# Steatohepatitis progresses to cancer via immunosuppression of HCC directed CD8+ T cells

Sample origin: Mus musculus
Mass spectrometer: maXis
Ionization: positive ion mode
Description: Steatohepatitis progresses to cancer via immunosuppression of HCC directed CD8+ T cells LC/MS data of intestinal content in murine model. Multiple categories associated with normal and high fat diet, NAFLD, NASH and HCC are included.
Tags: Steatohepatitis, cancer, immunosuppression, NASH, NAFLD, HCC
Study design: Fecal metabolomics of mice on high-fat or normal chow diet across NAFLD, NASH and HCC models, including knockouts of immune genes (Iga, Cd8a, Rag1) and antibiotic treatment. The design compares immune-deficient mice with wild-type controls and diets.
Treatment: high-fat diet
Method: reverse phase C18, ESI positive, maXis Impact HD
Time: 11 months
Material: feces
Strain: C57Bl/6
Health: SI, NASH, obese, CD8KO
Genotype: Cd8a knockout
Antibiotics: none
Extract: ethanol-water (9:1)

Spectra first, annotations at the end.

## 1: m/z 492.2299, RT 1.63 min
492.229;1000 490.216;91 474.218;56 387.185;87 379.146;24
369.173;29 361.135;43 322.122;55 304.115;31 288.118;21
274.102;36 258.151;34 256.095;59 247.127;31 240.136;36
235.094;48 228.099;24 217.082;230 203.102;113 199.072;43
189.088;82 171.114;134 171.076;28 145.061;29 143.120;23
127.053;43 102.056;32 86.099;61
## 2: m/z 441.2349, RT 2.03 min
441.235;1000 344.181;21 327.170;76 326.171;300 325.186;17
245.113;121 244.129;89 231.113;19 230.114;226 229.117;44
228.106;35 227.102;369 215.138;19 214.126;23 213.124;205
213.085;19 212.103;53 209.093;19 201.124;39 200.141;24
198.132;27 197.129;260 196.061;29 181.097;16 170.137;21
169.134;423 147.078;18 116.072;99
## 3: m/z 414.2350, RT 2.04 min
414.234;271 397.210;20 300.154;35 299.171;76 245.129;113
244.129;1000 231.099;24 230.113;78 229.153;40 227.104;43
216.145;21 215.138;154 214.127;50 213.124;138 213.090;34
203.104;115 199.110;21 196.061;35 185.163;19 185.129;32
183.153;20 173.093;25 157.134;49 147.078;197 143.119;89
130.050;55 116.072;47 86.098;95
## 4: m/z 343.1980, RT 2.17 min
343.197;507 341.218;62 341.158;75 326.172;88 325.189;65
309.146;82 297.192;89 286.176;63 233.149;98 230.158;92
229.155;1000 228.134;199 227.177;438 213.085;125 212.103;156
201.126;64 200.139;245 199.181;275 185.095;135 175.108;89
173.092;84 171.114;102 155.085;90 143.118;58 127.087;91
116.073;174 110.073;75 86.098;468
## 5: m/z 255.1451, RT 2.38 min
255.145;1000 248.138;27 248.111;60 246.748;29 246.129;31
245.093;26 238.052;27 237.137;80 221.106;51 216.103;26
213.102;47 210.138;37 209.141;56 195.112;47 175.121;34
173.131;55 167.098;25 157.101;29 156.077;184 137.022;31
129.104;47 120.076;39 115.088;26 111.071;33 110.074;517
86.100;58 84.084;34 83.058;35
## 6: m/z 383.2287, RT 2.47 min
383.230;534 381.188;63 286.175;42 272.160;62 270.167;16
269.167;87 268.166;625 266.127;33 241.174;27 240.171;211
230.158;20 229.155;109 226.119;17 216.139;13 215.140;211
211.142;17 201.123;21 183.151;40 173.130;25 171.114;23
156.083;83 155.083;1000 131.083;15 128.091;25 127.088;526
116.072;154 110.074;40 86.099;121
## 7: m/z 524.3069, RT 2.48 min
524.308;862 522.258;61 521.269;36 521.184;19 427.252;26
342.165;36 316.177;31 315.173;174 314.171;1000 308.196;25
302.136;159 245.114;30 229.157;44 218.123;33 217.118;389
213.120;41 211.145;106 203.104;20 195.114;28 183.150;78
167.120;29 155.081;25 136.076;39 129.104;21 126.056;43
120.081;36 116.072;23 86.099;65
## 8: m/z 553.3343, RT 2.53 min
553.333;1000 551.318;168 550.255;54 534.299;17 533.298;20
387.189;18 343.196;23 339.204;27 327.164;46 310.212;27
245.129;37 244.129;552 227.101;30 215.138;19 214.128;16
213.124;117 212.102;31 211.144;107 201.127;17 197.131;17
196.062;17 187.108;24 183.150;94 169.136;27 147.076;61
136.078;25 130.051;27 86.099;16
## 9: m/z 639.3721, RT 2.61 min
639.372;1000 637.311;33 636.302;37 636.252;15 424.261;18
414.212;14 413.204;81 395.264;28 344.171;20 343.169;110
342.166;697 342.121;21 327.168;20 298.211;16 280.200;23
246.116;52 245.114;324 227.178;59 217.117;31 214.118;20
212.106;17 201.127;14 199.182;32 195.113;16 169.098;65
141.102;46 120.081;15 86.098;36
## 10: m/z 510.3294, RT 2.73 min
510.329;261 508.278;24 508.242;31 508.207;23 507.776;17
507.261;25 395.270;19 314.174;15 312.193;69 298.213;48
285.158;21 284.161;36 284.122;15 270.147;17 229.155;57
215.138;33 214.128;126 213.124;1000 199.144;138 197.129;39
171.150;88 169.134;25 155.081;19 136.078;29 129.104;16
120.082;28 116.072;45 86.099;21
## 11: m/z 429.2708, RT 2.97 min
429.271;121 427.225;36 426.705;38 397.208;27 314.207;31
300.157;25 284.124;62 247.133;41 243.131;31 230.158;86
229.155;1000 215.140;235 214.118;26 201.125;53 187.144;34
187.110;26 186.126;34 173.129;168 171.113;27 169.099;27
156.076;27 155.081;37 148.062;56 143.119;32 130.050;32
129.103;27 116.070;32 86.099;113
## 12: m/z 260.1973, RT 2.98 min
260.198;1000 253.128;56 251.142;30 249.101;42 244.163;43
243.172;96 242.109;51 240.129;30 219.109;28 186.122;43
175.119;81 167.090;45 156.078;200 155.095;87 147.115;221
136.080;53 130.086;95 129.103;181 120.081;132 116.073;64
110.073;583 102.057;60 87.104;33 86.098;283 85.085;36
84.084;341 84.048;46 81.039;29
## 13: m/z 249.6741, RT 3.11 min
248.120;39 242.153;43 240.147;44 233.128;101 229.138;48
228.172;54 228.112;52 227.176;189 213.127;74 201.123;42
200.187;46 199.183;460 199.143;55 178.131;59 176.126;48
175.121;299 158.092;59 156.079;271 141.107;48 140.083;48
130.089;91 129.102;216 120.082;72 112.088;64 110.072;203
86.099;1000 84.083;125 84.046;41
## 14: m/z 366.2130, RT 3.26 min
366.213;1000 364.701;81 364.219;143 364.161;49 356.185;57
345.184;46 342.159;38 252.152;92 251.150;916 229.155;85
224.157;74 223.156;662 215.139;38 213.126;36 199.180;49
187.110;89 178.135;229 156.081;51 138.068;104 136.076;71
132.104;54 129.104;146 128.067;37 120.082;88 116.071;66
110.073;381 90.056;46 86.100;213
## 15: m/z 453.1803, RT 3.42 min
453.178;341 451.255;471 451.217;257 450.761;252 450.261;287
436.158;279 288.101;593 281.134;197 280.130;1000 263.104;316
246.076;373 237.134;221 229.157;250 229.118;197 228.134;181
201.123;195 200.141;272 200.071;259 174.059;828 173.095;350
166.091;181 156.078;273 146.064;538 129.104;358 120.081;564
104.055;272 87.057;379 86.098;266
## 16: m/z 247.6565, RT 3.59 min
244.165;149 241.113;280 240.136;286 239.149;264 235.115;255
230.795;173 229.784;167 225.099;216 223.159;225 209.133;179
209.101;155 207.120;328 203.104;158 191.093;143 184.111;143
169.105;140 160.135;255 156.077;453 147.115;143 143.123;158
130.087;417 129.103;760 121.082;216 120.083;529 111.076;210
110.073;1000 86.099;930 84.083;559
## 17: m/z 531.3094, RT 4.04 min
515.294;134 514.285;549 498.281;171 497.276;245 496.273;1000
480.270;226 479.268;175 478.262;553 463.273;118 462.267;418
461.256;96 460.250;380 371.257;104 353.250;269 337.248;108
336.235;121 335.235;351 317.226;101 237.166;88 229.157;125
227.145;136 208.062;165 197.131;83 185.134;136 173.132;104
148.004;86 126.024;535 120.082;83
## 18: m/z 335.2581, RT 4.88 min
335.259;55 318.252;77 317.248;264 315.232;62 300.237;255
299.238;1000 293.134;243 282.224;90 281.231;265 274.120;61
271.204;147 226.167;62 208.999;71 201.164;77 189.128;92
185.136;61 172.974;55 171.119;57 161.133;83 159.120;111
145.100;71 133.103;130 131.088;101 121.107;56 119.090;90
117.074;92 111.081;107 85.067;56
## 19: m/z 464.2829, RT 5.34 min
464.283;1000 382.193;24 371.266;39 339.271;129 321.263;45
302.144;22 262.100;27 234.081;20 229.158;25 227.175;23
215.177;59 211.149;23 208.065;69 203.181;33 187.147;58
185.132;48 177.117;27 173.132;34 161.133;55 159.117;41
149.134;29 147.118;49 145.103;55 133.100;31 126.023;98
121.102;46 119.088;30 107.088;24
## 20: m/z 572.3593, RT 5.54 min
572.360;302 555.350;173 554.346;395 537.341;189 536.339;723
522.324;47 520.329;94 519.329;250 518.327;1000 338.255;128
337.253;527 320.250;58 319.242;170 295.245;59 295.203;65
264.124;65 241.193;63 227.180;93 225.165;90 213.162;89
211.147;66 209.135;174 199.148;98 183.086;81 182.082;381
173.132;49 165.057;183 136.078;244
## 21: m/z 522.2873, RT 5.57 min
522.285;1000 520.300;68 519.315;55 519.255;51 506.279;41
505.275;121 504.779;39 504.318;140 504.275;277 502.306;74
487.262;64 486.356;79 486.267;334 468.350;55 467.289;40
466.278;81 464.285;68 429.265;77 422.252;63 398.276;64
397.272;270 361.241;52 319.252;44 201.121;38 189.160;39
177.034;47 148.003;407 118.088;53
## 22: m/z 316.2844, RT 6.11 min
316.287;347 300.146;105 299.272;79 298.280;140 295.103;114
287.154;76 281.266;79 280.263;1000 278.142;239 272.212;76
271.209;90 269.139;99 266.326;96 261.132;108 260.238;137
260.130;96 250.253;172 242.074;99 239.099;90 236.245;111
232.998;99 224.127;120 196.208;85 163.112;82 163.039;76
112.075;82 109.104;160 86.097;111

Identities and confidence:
1 (492.2299): Likely formula C19H33N5O10 ([M+H]+, ion C19H34N5O10+). Class: Polypeptides.
Peak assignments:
- 145.061 C5H9N2O3+
- 171.114 C8H15N2O2+
- 189.088 C7H13N2O4+
- 199.072 C8H11N2O4+
- 217.082 C8H13N2O5+
- 228.099 C9H14N3O4+
- 235.094 C8H15N2O6+
- 240.136 C11H18N3O3+
- 256.095 C10H14N3O5+
- 258.151 C16H20NO2+
- 304.115 C11H18N3O7+
- 322.122 C6H20N5O10+
- 379.146 C13H23N4O9+
- 492.229 C19H34N5O10+ precursor
2 (441.2349): Likely formula C20H32N4O7 ([M+H]+, ion C20H33N4O7+).
Peak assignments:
- 169.134 C9H17N2O+
- 196.061 C9H10NO4+
- 197.129 C10H17N2O2+
- 200.141 C9H18N3O2+
- 201.124 C9H17N2O3+
- 209.093 C10H13N2O3+
- 212.103 C9H14N3O3+
- 213.085 C4H13N4O6+
- 213.124 C10H17N2O3+
- 227.102 C10H15N2O4+
- 230.114 C9H16N3O4+
- 231.113 C13H15N2O2+
- 244.129 C10H18N3O4+
- 245.113 C10H17N2O5+
- 326.171 C15H24N3O5+
- 327.170 C19H23N2O3+
- 344.181 C15H26N3O6+ (loss of C5H7NO)
- 441.235 C20H33N4O7+ precursor
Chance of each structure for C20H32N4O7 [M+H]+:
- 0.14 CC(C)C(NC(=O)C1CCCN1)C(=O)NC(CCC(=O)O)C(=O)N1CCCC1C(=O)O (in silico)
- 0.86 something else
3 (414.2350): Likely formula C18H31N5O6 ([M+H]+, ion C18H32N5O6+). Class: Polypeptides.
Peak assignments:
- 130.050 C5H8NO3+
- 147.078 C5H11N2O3+
- 157.134 C8H17N2O+
- 203.104 C8H15N2O4+
- 213.124 C10H17N2O3+
- 227.104 C10H15N2O4+
- 230.113 C9H16N3O4+
- 244.129 C10H18N3O4+
- 299.171 C13H23N4O4+
- 414.234 C18H32N5O6+ precursor
4 (343.1980): Likely formula C15H26N4O5 ([M+H]+, ion C15H27N4O5+).
Peak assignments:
- 127.087 C6H11N2O+
- 143.118 C7H15N2O+
- 171.114 C8H15N2O2+
- 175.108 C7H15N2O3+
- 185.095 C11H11N3+•
- 199.181 C11H23N2O+
- 200.139 C9H18N3O2+
- 212.103 C9H14N3O3+
- 227.177 C12H23N2O2+
- 228.134 C10H18N3O3+
- 229.155 C11H21N2O3+
- 297.192 C14H25N4O3+ (loss of CH2O2)
- 325.189 C15H25N4O4+ (loss of H2O)
- 326.172 C15H24N3O5+ (loss of NH3)
- 343.197 C15H27N4O5+ precursor
5 (255.1451): Likely formula C11H18N4O3 ([M+H]+, ion C11H19N4O3+). Class: Carboxylic acids and derivatives.
Peak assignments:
- 129.104 C6H13N2O+
- 156.077 C6H10N3O2+ (loss of C5H9NO)
- 209.141 C10H17N4O+ (loss of CH2O2)
- 237.137 C11H17N4O2+ (loss of H2O)
- 255.145 C11H19N4O3+ precursor
6 (383.2287): Likely formula C18H30N4O5 ([M+H]+, ion C18H31N4O5+).
Peak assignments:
- 155.083 C7H11N2O2+
- 183.151 C10H19N2O+
- 215.140 C10H19N2O3+
- 229.155 C11H21N2O3+
- 240.171 C12H22N3O2+
- 268.166 C13H22N3O3+
- 383.230 C18H31N4O5+ precursor
Chance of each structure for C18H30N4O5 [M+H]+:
- 0.21 CCC(C)C(NC(=O)C1CCCN1C(=O)CN)C(=O)N1CCCC1C(=O)O
- 0.08 CC(C)CC(NC(=O)C1CCCN1C(=O)CN)C(=O)N1CCCC1C(=O)O (in silico)
- 0.71 something else
7 (524.3069): Likely formula C25H41N5O7 ([M+H]+, ion C25H42N5O7+).
Peak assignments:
- 126.056 C6H8NO2+
- 183.150 C10H19N2O+
- 211.145 C11H19N2O2+
- 213.120 C5H17N4O5+
- 217.118 C9H17N2O4+
- 302.136 C12H20N3O6+
- 314.171 C14H24N3O5+
- 524.308 C25H42N5O7+ precursor
Chance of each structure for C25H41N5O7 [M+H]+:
- 0.16 CCC(C)C(NC(=O)C1CCCN1)C(=O)N1CCCC1C(=O)N1CCCC1C(=O)NC(C(=O)O)C(C)O (in silico)
- 0.08 CC(C)CC(NC(=O)C1CCCN1)C(=O)N1CCCC1C(=O)N1CCCC1C(=O)NC(C(=O)O)C(C)O (in silico)
- 0.76 something else
8 (553.3343): Likely formula C26H44N6O7 ([M+H]+, ion C26H45N6O7+).
Peak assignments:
- 130.051 C5H8NO3+
- 147.076 C5H11N2O3+
- 183.150 C10H19N2O+
- 187.108 C8H15N2O3+
- 211.144 C11H19N2O2+
- 213.124 C10H17N2O3+
- 244.129 C10H18N3O4+
- 245.129 C14H17N2O2+
- 327.164 C9H23N6O7+
- 339.204 C16H27N4O4+
- 343.196 C10H27N6O7+
- 553.333 C26H45N6O7+ precursor
Chance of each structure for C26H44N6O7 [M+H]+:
- 0.30 CC(C)CC(N)C(=O)N1CCCC1C(=O)NC(C(=O)N1CCCC1C(=O)NC(CCC(N)=O)C(=O)O)C(C)C
- 0.08 CCC(C)C(N)C(=O)N1CCCC1C(=O)NC(C(=O)N1CCCC1C(=O)NC(CCC(N)=O)C(=O)O)C(C)C (in silico)
- 0.62 something else
9 (639.3721): Likely formula C30H50N6O9 ([M+H]+, ion C30H51N6O9+).
Peak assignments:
- 141.102 C7H13N2O+
- 169.098 C8H13N2O2+
- 245.114 C10H17N2O5+
- 342.166 C15H24N3O6+
- 413.204 C18H29N4O7+
- 639.372 C30H51N6O9+ precursor
10 (510.3294): Likely formula C25H43N5O6 ([M+H]+, ion C25H44N5O6+). Class: Polypeptides.
Peak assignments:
- 171.150 C9H19N2O+
- 199.144 C10H19N2O2+
- 213.124 C10H17N2O3+
- 229.155 C11H21N2O3+
- 298.213 C15H28N3O3+
- 312.193 C15H26N3O4+
- 510.329 C25H44N5O6+ precursor
Chance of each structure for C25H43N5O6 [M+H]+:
- 0.49 CC(C)C(N)C(=O)NC(C(=O)NC(C(=O)N1CCCC1C(=O)N1CCCC1C(=O)O)C(C)C)C(C)C
- 0.03 CC(C)C(N)C(=O)NC(C(=O)N1CCCC1C(=O)NC(C(=O)N1CCCC1C(=O)O)C(C)C)C(C)C
- 0.48 something else
11 (429.2708): Likely formula C20H36N4O6 ([M+H]+, ion C20H37N4O6+).
Peak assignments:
- 173.129 C8H17N2O2+
- 201.125 C9H17N2O3+
- 215.140 C10H19N2O3+
- 229.155 C11H21N2O3+
- 284.124 C12H18N3O5+
- 429.271 C20H37N4O6+ precursor
12 (260.1973): Likely formula C12H25N3O3 ([M+H]+, ion C12H26N3O3+). Class: Carboxylic acids and derivatives.
Peak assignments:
- 86.098 C5H12N+
- 120.081 C8H10N+
- 129.103 C6H13N2O+
- 130.086 C6H12NO2+
- 243.172 C12H23N2O3+ (loss of NH3)
- 260.198 C12H26N3O3+ precursor
Chance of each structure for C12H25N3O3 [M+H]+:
- 0.10 leucyllysine, CC(C)CC(N)C(=O)NC(CCCCN)C(=O)O
- 0.09 isoleucyl-lysine, CCC(C)C(N)C(=O)NC(CCCCN)C(=O)O
- 0.04 Lysyl-Isoleucine, CCC(C)C(NC(=O)C(N)CCCCN)C(=O)O
- 0.04 H-Lys-Leu-OH, CC(C)CC(NC(=O)C(N)CCCCN)C(=O)O
- 0.73 something else
13 (249.6741): No annotation.
14 (366.2130): Likely formula C17H27N5O4 ([M+H]+, ion C17H28N5O4+). Class: Carboxylic acids and derivatives.
Peak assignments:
- 90.056 C3H8NO2+
- 116.071 C5H10NO2+
- 136.076 C8H10NO+
- 138.068 C8H10O2+•
- 156.081 C11H10N+
- 178.135 C10H16N3+
- 215.139 C10H19N2O3+
- 223.156 C11H19N4O+
- 229.155 C11H21N2O3+
- 251.150 C12H19N4O2+
- 366.213 C17H28N5O4+ precursor
15 (453.1803): Likely formula C20H28N4O6S ([M+H]+, ion C20H29N4O6S+).
Peak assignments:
- 86.098 C5H12N+
- 120.081 C8H10N+
- 146.064 C6H12NOS+
- 156.078 C6H10N3O2+
- 166.091 C6H16NO2S+
- 173.095 C10H11N3+•
- 174.059 C7H12NO2S+
- 200.141 C9H18N3O2+
- 228.134 C10H18N3O3+
- 237.134 C10H21O6+
- 263.104 C13H15N2O4+
- 280.130 C13H18N3O4+
- 288.101 C11H18N3O4S+
- 453.178 C20H29N4O6S+ precursor
Chance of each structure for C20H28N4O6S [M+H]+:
- 0.22 CSCCC(NC(C)=O)C(=O)NC(CC(N)=O)C(=O)NC(Cc1ccccc1)C(=O)O (in silico)
- 0.78 something else
16 (247.6565): No confident match or formula.
17 (531.3094): Likely formula C26H43NO7S ([M+NH4]+, ion C26H47N2O7S+).
Peak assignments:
- 173.132 C13H17+
- 185.134 C14H17+
- 208.062 C10H10NO4+
- 237.166 C18H21+
- 335.235 C19H31N2O3+
- 460.250 C23H40O7S+•
- 461.256 C23H41O7S+ (loss of C3H6N2)
- 478.262 C26H40NO5S+ (loss of 2 H2O + NH3)
- 480.270 C25H40N2O5S+•
- 496.273 C26H42NO6S+ (loss of H2O + NH3)
- 514.285 C26H44NO7S+ (loss of NH3)
- 515.294 C26H45NO7S+•
Chance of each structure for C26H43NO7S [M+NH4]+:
- 0.19 7-oxo-taurodeoxycholate, CC(CCC(=O)NCCS(=O)(=O)O)C1CCC2C3C(=O)CC4CC(O)CCC4(C)C3CC(O)C12C
- 0.81 something else
18 (335.2581): Composition C21H35O3+; not identified further.
Peak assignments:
- 111.081 C7H11O+
- 161.133 C12H17+
- 189.128 C13H17O+
- 201.164 C15H21+
- 299.238 C21H31O+ (loss of 2 H2O)
- 317.248 C21H33O2+ (loss of H2O)
- 335.259 C21H35O3+ precursor
Chance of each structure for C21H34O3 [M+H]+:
- 0.25 CC(=O)C1CCC2C3CC(O)C4CC(O)CCC4(C)C3CCC12C
- 0.14 5alpha-pregnan-3alpha,11beta-diol-20-one, CC(=O)C1CCC2C3CCC4CC(O)CCC4(C)C3C(O)CC12C
- 0.11 3alpha,12alpha-Dihydroxy-5beta-pregnan-20-one, CC(=O)C1CCC2C3CCC4CC(O)CCC4(C)C3CC(O)C12C
- 0.50 something else
19 (464.2829): Composition C26H42NO4S+; not identified further.
Peak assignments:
- 121.102 C9H13+
- 126.023 C2H8NO3S+
- 145.103 C11H13+
- 147.118 C11H15+
- 149.134 C11H17+
- 159.117 C12H15+
- 161.133 C12H17+
- 203.181 C15H23+
- 208.065 C7H14NO4S+
- 211.149 C16H19+
- 234.081 C9H16NO4S+
- 302.144 C14H24NO4S+
- 321.263 C21H37S+
- 371.266 C24H37NS+•
- 464.283 C26H42NO4S+ precursor
20 (572.3593): Formula C33H49NO7, ion [M+H]+. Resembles Tyr-CA (CC(CCC(=O)NC(Cc1ccc(O)cc1)C(=O)O)C1CCC2C3C(O)CC4CC(O)CCC4(C)C3CC(O)C12C) but not peak for peak; possibly an isomer.
Peak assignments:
- 182.082 C9H12NO3+
- 225.165 C17H21+
- 227.180 C17H23+
- 264.124 C14H18NO4+
- 295.245 C22H31+
- 319.242 C24H31+
- 337.253 C24H33O+
- 518.327 C33H44NO4+ (loss of 3 H2O)
- 536.339 C33H46NO5+ (loss of 2 H2O)
- 572.360 C33H50NO7+ precursor
21 (522.2873): Composition C26H45NNaO6S+; not identified further.
Peak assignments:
- 118.088 C5H12NO2+
- 319.252 C20H33NO2+•
- 361.241 C19H37O4S+
- 397.272 C24H38NaO3+
- 466.278 C26H42O5S+•
- 504.275 C26H43NNaO5S+ (loss of H2O)
- 522.285 C26H45NNaO6S+ precursor
Chance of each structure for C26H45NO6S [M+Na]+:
- 0.16 Taurodeoxycholic acid, CC(CCC(=O)NCCS(=O)(=O)O)C1CCC2C3CCC4CC(O)CCC4(C)C3CC(O)C12C
- 0.84 something else
22 (316.2844): Composition C18H38NO3+; not identified further.
Peak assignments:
- 86.097 C5H12N+
- 163.112 C11H15O+
- 196.208 C13H26N+
- 250.253 C17H32N+ (loss of CH6O3)
- 280.263 C18H34NO+ (loss of 2 H2O)
- 316.287 C18H38NO3+ precursor
